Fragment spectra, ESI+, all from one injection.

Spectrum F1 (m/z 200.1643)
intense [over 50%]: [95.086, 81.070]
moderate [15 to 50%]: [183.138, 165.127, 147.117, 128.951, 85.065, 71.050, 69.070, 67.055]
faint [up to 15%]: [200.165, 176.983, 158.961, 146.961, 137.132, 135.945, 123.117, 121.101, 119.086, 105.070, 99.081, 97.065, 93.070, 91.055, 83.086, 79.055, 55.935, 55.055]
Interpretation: Composition C11H22NO2+; not identified further. Elutes at 2.4 min.
Assigned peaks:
  55.055 C4H7+ loss of C7H15NO2
  67.055 C5H7+ loss of C6H15NO2
  69.070 C5H9+ loss of C6H13NO2
  71.050 C4H7O+ loss of C7H15NO
  79.055 C6H7+ loss of C5H15NO2
  81.070 C6H9+ loss of C5H13NO2
  83.086 C6H11+ loss of C5H11NO2
  85.065 C5H9O+ loss of C6H13NO
  91.055 C7H7+ loss of C4H15NO2
  93.070 C7H9+ loss of C4H13NO2
  95.086 C7H11+ loss of C4H11NO2
  97.065 C6H9O+ loss of C5H13NO
  99.081 C6H11O+ loss of C5H11NO
  105.070 C8H9+ loss of C3H13NO2
  119.086 C9H11+ loss of C2H11NO2
  121.101 C9H13+ loss of C2H9NO2
  123.117 C9H15+ loss of C2H7NO2
  137.132 C10H17+ loss of CH5NO2
  147.117 C11H15+ loss of 2 H2O + NH3
  165.127 C11H17O+ loss of H2O + NH3
  183.138 C11H19O2+ loss of NH3
  200.165 C11H22NO2+ precursor

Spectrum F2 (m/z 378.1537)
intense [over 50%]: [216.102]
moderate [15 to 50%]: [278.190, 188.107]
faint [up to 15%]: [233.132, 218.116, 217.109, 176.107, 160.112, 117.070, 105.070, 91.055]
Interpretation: Composition C19H24NO7+; not identified further. Elutes at 2.5 min.
Assigned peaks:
  91.055 C7H7+
  105.070 C8H9+
  117.070 C9H9+
  160.112 C11H14N+
  176.107 C11H14NO+
  188.107 C12H14NO+ loss of C7H10O6
  216.102 C13H14NO2+ loss of C6H10O5
  233.132 C18H17+ loss of CH7NO7

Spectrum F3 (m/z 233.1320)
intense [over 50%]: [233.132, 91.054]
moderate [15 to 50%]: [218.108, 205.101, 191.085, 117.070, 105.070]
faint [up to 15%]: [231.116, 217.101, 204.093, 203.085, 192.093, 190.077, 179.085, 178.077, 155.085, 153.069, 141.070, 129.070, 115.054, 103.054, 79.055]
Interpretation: Composition C18H17+; not identified further. Elutes at 2.5 min.
Possible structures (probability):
  0.11 C=CC=C1c2ccccc2CCc2ccccc21 as [M+H]+
  0.03 OCCC=C1c2ccccc2CCc2ccccc21 as [M+H-H2O]+
  0.86 other
Assigned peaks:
  91.054 C7H7+ loss of C11H10
  105.070 C8H9+ loss of C10H8
  115.054 C9H7+ loss of C9H10
  117.070 C9H9+ loss of C9H8
  129.070 C10H9+ loss of C8H8
  141.070 C11H9+ loss of C7H8
  155.085 C12H11+ loss of C6H6
  178.077 C14H10+•
  191.085 C15H11+ loss of C3H6
  203.085 C16H11+ loss of C2H6
  204.093 C16H12+•
  205.101 C16H13+ loss of C2H4
  217.101 C17H13+ loss of CH4
  218.108 C17H14+•
  233.132 C18H17+ precursor

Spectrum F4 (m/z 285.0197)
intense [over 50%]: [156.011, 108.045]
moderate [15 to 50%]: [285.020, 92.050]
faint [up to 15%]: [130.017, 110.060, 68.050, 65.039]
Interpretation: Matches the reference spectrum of Sulfachloropyridazine. Formula C10H9ClN4O2S, ion [M+H]+, structure Nc1ccc(S(=O)(=O)Nc2ccc(Cl)nn2)cc1. Class: Benzenoids > Benzene and substituted derivatives. Elutes at 2.5 min.
Assigned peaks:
  65.039 C5H5+
  68.050 C4H6N+
  92.050 C6H6N+ loss of C4H4ClN3O2S
  108.045 C6H6NO+ loss of C4H4ClN3OS
  110.060 C6H8NO+ loss of C4H2ClN3OS
  130.017 C4H5ClN3+ loss of C6H5NO2S
  156.011 C6H6NO2S+ loss of C4H4ClN3
  285.020 C10H10ClN4O2S+ precursor

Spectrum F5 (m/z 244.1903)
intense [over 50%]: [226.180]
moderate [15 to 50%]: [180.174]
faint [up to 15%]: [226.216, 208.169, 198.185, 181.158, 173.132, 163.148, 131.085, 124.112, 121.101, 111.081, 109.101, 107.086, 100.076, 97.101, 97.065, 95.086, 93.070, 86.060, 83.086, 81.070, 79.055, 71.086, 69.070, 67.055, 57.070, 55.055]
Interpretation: Ion C13H26NO3+, likely [M+H]+ of C13H25NO3; structure open. Likely class: Fatty Acyls. Elutes at 2.5 min.
Possible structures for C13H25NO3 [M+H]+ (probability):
  0.21 13-amino-13-oxotridecanoic acid, NC(=O)CCCCCCCCCCCC(=O)O (in silico)
  0.79 other
Assigned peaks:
  55.055 C4H7+ loss of C9H19NO3
  57.070 C4H9+ loss of C9H17NO3
  67.055 C5H7+ loss of C8H19NO3
  69.070 C5H9+ loss of C8H17NO3
  79.055 C6H7+ loss of C7H19NO3
  81.070 C6H9+ loss of C7H17NO3
  83.086 C6H11+ loss of C7H15NO3
  93.070 C7H9+ loss of C6H17NO3
  95.086 C7H11+ loss of C6H15NO3
  97.101 C7H13+ loss of C6H13NO3
  107.086 C8H11+ loss of C5H15NO3
  121.101 C9H13+ loss of C4H13NO3
  163.148 C12H19+ loss of CH7NO3
  180.174 C12H22N+ loss of CH2O2 + H2O
  181.158 C12H21O+ loss of CH5NO2
  208.169 C13H22NO+ loss of 2 H2O
  226.180 C13H24NO2+ loss of H2O

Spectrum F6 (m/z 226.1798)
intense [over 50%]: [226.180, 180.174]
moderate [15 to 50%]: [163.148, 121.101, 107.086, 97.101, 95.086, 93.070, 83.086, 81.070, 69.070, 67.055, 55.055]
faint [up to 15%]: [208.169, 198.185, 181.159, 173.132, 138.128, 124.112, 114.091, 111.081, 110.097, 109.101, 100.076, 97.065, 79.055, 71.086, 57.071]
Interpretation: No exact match. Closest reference: FA 13:1;O2 ([M+H-H2O]+ 227.1642), shifted by -0.9840 (+HN -O). Ion formula C13H24NO2+. Most simply O replaced by NH (such as acid to amide), position undetermined. The link is tentative. Possibly an in-source product of F5. Elutes at 2.5 min.
Assigned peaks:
  55.055 C4H7+ loss of C9H17NO2
  57.071 C4H9+ loss of C9H15NO2
  67.055 C5H7+ loss of C8H17NO2
  69.070 C5H9+ loss of C8H15NO2
  71.086 C5H11+ loss of C8H13NO2
  79.055 C6H7+ loss of C7H17NO2
  81.070 C6H9+ loss of C7H15NO2
  83.086 C6H11+ loss of C7H13NO2
  93.070 C7H9+ loss of C6H15NO2
  95.086 C7H11+ loss of C6H13NO2
  97.065 C6H9O+ loss of C7H15NO
  97.101 C7H13+ loss of C6H11NO2
  100.076 C5H10NO+ loss of C8H14O
  107.086 C8H11+ loss of C5H13NO2
  109.101 C8H13+ loss of C5H11NO2
  110.097 C7H12N+ loss of C6H12O2
  111.081 C7H11O+ loss of C6H13NO
  114.091 C6H12NO+ loss of C7H12O
  121.101 C9H13+ loss of C4H11NO2
  124.112 C8H14N+ loss of C5H10O2
  138.128 C9H16N+ loss of C4H8O2
  163.148 C12H19+ loss of CH5NO2
  180.174 C12H22N+ loss of CH2O2
  181.159 C12H21O+ loss of CH3NO
  226.180 C13H24NO2+ precursor

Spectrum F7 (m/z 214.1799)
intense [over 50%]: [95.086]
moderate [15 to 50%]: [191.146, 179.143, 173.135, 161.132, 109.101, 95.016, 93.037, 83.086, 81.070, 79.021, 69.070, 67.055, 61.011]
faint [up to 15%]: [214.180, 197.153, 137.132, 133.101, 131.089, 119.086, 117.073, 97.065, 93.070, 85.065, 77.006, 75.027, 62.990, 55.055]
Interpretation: Composition C12H24NO2+; not identified further. Elutes at 2.5 min.
Assigned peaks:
  55.055 C4H7+ loss of C8H17NO2
  67.055 C5H7+ loss of C7H17NO2
  69.070 C5H9+ loss of C7H15NO2
  81.070 C6H9+ loss of C6H15NO2
  83.086 C6H11+ loss of C6H13NO2
  85.065 C5H9O+ loss of C7H15NO
  93.070 C7H9+ loss of C5H15NO2
  95.086 C7H11+ loss of C5H13NO2
  97.065 C6H9O+ loss of C6H15NO
  109.101 C8H13+ loss of C4H11NO2
  119.086 C9H11+ loss of C3H13NO2
  133.101 C10H13+ loss of C2H11NO2
  137.132 C10H17+ loss of C2H7NO2
  161.132 C12H17+ loss of 2 H2O + NH3
  179.143 C12H19O+ loss of H2O + NH3
  197.153 C12H21O2+ loss of NH3
  214.180 C12H24NO2+ precursor

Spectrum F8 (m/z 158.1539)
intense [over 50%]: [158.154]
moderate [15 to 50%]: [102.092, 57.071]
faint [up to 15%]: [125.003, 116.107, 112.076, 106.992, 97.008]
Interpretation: Ion C9H20NO+, likely [M+H]+ of C9H19NO; structure open. Elutes at 2.6 min.
Assigned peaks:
  57.071 C4H9+ loss of C5H11NO
  102.092 C5H12NO+ loss of C4H8
  158.154 C9H20NO+ precursor

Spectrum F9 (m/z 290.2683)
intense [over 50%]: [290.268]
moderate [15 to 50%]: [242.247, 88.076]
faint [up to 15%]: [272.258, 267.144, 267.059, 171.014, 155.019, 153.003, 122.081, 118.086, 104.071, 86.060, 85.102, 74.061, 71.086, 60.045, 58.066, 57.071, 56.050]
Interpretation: Composition C16H36NO3+; not identified further. Likely class: Organonitrogen compounds. Elutes at 2.6 min.
Assigned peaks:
  56.050 C3H6N+
  57.071 C4H9+
  58.066 C3H8N+
  60.045 C2H6NO+
  71.086 C5H11+
  74.061 C3H8NO+
  86.060 C4H8NO+
  88.076 C4H10NO+
  118.086 C5H12NO2+ loss of C11H24O
  122.081 C4H12NO3+ loss of C12H24
  242.247 C15H32NO+ loss of CH4O2
  272.258 C16H34NO2+ loss of H2O
  290.268 C16H36NO3+ precursor

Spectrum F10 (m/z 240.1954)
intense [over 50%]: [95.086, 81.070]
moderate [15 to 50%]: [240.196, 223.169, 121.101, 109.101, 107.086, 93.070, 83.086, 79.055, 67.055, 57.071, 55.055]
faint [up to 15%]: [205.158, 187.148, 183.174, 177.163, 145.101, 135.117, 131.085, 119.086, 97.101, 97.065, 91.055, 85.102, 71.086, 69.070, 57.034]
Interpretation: Composition C14H26NO2+; not identified further. Elutes at 2.6 min.
Assigned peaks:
  55.055 C4H7+ loss of C10H19NO2
  57.034 C3H5O+ loss of C11H21NO
  57.071 C4H9+ loss of C10H17NO2
  67.055 C5H7+ loss of C9H19NO2
  69.070 C5H9+ loss of C9H17NO2
  71.086 C5H11+ loss of C9H15NO2
  79.055 C6H7+ loss of C8H19NO2
  81.070 C6H9+ loss of C8H17NO2
  83.086 C6H11+ loss of C8H15NO2
  85.102 C6H13+ loss of C8H13NO2
  91.055 C7H7+ loss of C7H19NO2
  93.070 C7H9+ loss of C7H17NO2
  95.086 C7H11+ loss of C7H15NO2
  97.065 C6H9O+ loss of C8H17NO
  97.101 C7H13+ loss of C7H13NO2
  107.086 C8H11+ loss of C6H15NO2
  109.101 C8H13+ loss of C6H13NO2
  119.086 C9H11+ loss of C5H15NO2
  121.101 C9H13+ loss of C5H13NO2
  131.085 C10H11+ loss of C4H15NO2
  135.117 C10H15+ loss of C4H11NO2
  145.101 C11H13+ loss of C3H13NO2
  177.163 C13H21+ loss of CH5NO2
  183.174 C12H23O+ loss of C2H3NO
  187.148 C14H19+ loss of 2 H2O + NH3
  205.158 C14H21O+ loss of H2O + NH3
  223.169 C14H23O2+ loss of NH3
  240.196 C14H26NO2+ precursor

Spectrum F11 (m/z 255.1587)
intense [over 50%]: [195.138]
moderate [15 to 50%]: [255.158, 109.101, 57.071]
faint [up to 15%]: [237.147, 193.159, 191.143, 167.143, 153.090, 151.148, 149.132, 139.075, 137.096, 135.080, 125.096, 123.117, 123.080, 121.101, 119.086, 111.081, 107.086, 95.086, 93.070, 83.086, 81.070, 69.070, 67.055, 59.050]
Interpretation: Composition C14H23O4+; not identified further. Elutes at 2.6 min.
Assigned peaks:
  57.071 C4H9+ loss of C10H14O4
  67.055 C5H7+ loss of C9H16O4
  81.070 C6H9+ loss of C8H14O4
  83.086 C6H11+ loss of C8H12O4
  95.086 C7H11+ loss of C7H12O4
  107.086 C8H11+ loss of C6H12O4
  109.101 C8H13+ loss of C6H10O4
  111.081 C7H11O+ loss of C7H12O3
  125.096 C8H13O+ loss of C6H10O3
  135.080 C9H11O+ loss of C5H12O3
  137.096 C9H13O+ loss of C5H10O3
  139.075 C8H11O2+ loss of C6H12O2
  149.132 C11H17+ loss of C3H6O4
  151.148 C11H19+ loss of C3H4O4
  167.143 C11H19O+ loss of C3H4O3
  195.138 C12H19O2+ loss of C2H4O2
  255.158 C14H23O4+ precursor

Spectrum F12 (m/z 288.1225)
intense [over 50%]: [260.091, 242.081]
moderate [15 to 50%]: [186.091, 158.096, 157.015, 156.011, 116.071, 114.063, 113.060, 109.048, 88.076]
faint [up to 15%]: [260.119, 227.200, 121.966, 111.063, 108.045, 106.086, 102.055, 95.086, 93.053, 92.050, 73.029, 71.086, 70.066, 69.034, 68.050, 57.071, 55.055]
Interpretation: Ion C16H18NO4+, likely [M+H]+ of C16H17NO4; structure open. Elutes at 2.6 min.
Assigned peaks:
  57.071 C4H9+
  70.066 C4H8N+
  88.076 C4H10NO+
  92.050 C6H6N+ loss of C10H12O4
  106.086 C4H12NO2+ loss of C12H6O2
  108.045 C6H6NO+ loss of C10H12O3
  113.060 C6H9O2+ loss of C10H9NO2
  116.071 C5H10NO2+ loss of C11H8O2
  158.096 C11H12N+ loss of C5H6O4
  186.091 C12H12NO+ loss of C4H6O3
  242.081 C14H12NO3+ loss of C2H6O

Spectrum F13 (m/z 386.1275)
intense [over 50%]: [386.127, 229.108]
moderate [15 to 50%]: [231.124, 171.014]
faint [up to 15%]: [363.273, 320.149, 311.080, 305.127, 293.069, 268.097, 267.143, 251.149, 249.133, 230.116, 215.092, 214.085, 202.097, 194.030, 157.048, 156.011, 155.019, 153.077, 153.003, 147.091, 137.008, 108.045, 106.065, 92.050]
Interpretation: Ion C18H20N5O3S+, likely [M+H]+ of C18H19N5O3S; structure open. Elutes at 2.7 min.
Assigned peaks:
  92.050 C6H6N+
  106.065 C7H8N+
  108.045 C6H6NO+
  156.011 C6H6NO2S+
  215.092 C11H11N4O+ loss of C7H9NO2S
  229.108 C12H13N4O+ loss of C6H7NO2S
  230.116 C12H14N4O+•
  231.124 C12H15N4O+ loss of C6H5NO2S
  268.097 C16H14NO3+ loss of C2H6N4S
  386.127 C18H20N5O3S+ precursor

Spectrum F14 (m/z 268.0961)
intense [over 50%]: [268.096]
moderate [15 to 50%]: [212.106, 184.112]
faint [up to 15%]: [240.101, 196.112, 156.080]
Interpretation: Composition C16H14NO3+; not identified further. Likely class: Coumarins and derivatives. Elutes at 2.7 min.
Possible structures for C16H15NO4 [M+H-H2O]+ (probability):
  0.30 Coumarin 343, O=C(O)c1cc2cc3c4c(c2oc1=O)CCCN4CCC3
  0.70 other
Assigned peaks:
  184.112 C13H14N+ loss of C3O3
  212.106 C14H14NO+ loss of C2O2
  268.096 C16H14NO3+ precursor

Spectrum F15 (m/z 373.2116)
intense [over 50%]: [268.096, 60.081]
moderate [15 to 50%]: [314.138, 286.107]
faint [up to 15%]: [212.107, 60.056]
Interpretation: Not annotated. Elutes at 2.7 min.

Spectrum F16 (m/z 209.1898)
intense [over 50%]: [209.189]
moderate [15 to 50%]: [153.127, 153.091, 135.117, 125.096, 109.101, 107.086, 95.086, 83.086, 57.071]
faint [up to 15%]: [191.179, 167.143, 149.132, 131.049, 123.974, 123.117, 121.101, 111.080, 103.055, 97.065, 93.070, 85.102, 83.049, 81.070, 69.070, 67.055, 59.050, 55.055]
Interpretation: Composition C14H25O+; not identified further. Elutes at 2.8 min.
Assigned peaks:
  55.055 C4H7+ loss of C10H18O
  57.071 C4H9+ loss of C10H16O
  59.050 C3H7O+ loss of C11H18
  67.055 C5H7+ loss of C9H18O
  69.070 C5H9+ loss of C9H16O
  81.070 C6H9+ loss of C8H16O
  83.049 C5H7O+ loss of C9H18
  83.086 C6H11+ loss of C8H14O
  85.102 C6H13+ loss of C8H12O
  93.070 C7H9+ loss of C7H16O
  95.086 C7H11+ loss of C7H14O
  97.065 C6H9O+ loss of C8H16
  107.086 C8H11+ loss of C6H14O
  109.101 C8H13+ loss of C6H12O
  111.080 C7H11O+ loss of C7H14
  121.101 C9H13+ loss of C5H12O
  123.117 C9H15+ loss of C5H10O
  125.096 C8H13O+ loss of C6H12
  135.117 C10H15+ loss of C4H10O
  149.132 C11H17+ loss of C3H8O
  153.127 C10H17O+ loss of C4H8
  167.143 C11H19O+ loss of C3H6
  191.179 C14H23+ loss of H2O
  209.189 C14H25O+ precursor

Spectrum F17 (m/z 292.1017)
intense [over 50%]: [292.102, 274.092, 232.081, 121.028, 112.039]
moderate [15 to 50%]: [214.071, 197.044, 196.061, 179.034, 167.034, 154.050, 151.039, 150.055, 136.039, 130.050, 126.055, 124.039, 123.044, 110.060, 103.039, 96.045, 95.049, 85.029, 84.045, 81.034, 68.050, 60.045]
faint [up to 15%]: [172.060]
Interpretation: Composition C11H18NO8+; not identified further. Likely class: Organooxygen compounds. Elutes at 2.8 min.
Assigned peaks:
  60.045 C2H6NO+
  68.050 C4H6N+
  81.034 C5H5O+
  84.045 C4H6NO+
  85.029 C4H5O2+
  95.049 C6H7O+ loss of C5H11NO7
  96.045 C5H6NO+ loss of C6H12O7
  103.039 C4H7O3+ loss of C7H11NO5
  110.060 C6H8NO+ loss of C5H10O7
  112.039 C5H6NO2+ loss of C6H12O6
  121.028 C7H5O2+ loss of C4H13NO6
  123.044 C7H7O2+ loss of C4H11NO6
  124.039 C6H6NO2+ loss of C5H12O6
  126.055 C6H8NO2+ loss of C5H10O6
  130.050 C5H8NO3+ loss of C6H10O5
  136.039 C7H6NO2+ loss of C4H12O6
  150.055 C8H8NO2+ loss of C3H10O6
  151.039 C8H7O3+ loss of C3H11NO5
  154.050 C7H8NO3+ loss of C4H10O5
  167.034 C8H7O4+ loss of C3H11NO4
  172.060 C7H10NO4+ loss of C4H8O4
  179.034 C9H7O4+ loss of C2H11NO4
  196.061 C9H10NO4+ loss of C2H8O4
  197.044 C9H9O5+ loss of C2H9NO3
  214.071 C9H12NO5+ loss of C2H6O3
  232.081 C9H14NO6+ loss of C2H4O2
  274.092 C11H16NO7+ loss of H2O
  292.102 C11H18NO8+ precursor

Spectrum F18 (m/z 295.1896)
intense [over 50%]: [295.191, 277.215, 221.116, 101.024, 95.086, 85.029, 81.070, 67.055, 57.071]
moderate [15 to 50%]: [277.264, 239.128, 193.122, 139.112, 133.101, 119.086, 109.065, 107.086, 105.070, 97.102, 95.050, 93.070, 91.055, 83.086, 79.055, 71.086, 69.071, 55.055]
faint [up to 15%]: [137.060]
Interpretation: Composition C17H27O4+; not identified further. Elutes at 2.8 min.
Assigned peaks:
  55.055 C4H7+
  57.071 C4H9+
  67.055 C5H7+
  69.071 C5H9+
  71.086 C5H11+
  79.055 C6H7+
  81.070 C6H9+
  83.086 C6H11+
  85.029 C4H5O2+
  91.055 C7H7+
  93.070 C7H9+
  95.050 C6H7O+
  95.086 C7H11+
  97.102 C7H13+ loss of C10H14O4
  101.024 C4H5O3+ loss of C13H22O
  105.070 C8H9+ loss of C9H18O4
  107.086 C8H11+ loss of C9H16O4
  109.065 C7H9O+ loss of C10H18O3
  119.086 C9H11+ loss of C8H16O4
  133.101 C10H13+ loss of C7H14O4
  137.060 C8H9O2+ loss of C9H18O2
  139.112 C9H15O+ loss of C8H12O3
  193.122 C12H17O2+ loss of C5H10O2
  239.128 C13H19O4+ loss of C4H8
  295.191 C17H27O4+ precursor

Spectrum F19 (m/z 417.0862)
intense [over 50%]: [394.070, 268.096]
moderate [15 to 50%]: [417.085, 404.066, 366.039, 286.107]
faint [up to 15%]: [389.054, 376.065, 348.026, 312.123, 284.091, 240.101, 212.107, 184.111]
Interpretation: No confident match or formula. Elutes at 2.8 min.

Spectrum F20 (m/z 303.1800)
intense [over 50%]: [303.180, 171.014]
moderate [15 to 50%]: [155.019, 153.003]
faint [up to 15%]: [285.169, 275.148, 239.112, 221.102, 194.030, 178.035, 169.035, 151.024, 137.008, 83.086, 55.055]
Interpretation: Unassigned. Elutes at 2.8 min.

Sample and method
Mass spectrometer: q-exactive plus
Run type: standard
Project: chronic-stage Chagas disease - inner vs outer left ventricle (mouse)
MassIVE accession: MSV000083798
